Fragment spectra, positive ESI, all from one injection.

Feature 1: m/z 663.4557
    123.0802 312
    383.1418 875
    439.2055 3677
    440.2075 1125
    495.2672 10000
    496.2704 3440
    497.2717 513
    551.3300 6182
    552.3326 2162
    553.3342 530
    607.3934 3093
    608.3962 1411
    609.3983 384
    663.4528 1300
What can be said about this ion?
Neutral formula C42H63O4P ([M+H]+); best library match Tris(2,4-di-tert-butylphenyl)phosphate, SMILES c1(C(C)(C)C)cc(C(C)(C)C)ccc1OP(=O)(Oc1ccc(C(C)(C)C)cc1C(C)(C)C)Oc1ccc(C(C)(C)C)cc1C(C)(C)C. Retention 11.5 min.

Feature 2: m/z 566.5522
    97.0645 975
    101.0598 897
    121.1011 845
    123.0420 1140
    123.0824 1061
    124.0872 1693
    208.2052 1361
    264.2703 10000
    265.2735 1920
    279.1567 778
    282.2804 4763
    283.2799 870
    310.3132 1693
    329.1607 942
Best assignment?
Level 3: Cer 18:1;O2/18:0 | C36H71NO3 | [M+H]+. Retention 11.9 min.

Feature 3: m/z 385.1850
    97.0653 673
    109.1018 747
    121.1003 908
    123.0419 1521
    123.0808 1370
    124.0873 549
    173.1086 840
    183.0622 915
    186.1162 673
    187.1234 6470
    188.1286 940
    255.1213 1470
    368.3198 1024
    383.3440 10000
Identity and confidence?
Unknown. Retention 11.1 min.

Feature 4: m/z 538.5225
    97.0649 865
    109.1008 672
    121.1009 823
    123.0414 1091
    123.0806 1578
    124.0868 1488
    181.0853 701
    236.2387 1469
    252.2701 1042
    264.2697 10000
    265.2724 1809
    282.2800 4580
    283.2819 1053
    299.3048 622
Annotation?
Level 3: Cer 18:1;O2/16:0 | C34H67NO3 | [M+H]+. Retention 11.2 min.

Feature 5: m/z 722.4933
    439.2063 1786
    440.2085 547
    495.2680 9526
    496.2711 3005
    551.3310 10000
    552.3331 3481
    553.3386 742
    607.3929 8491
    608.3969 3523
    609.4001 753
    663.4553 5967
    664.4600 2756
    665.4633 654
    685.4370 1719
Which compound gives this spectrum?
Unknown. Retention 11.5 min.

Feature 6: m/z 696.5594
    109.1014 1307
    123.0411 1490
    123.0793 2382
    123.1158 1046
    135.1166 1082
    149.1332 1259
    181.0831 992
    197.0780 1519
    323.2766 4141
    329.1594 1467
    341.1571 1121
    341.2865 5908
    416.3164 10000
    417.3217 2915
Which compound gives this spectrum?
Ion C44H74NO5+, likely [M+H]+ of C44H73NO5; structure open. Likely class: Steroids and steroid derivatives. Confidence 0.90. Retention 11.1 min.
Ranked candidates for C44H73NO5 [M+H]+: CCCCCC=CCC=CCCCCCCCC(=O)OC1CCC2(C)C(CCC3C2CCC2(C)C(C(C)CCC(=O)NCC(=O)O)CCC32)C1 (0.45) | CCCCCC=CCC=CCCCCCCCC(=O)OC1CC2C(CCC3CCCCC32C)C2CCC(C(C)CCC(=O)NCC(=O)O)C12C (in silico) (0.05) | other (0.50)

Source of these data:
Organism listed for the study: Homo sapiens
Instrument: maXis
Sample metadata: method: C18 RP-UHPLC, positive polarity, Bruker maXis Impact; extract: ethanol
Study: CIAO C18-LC-MS/MS Positive Polarity
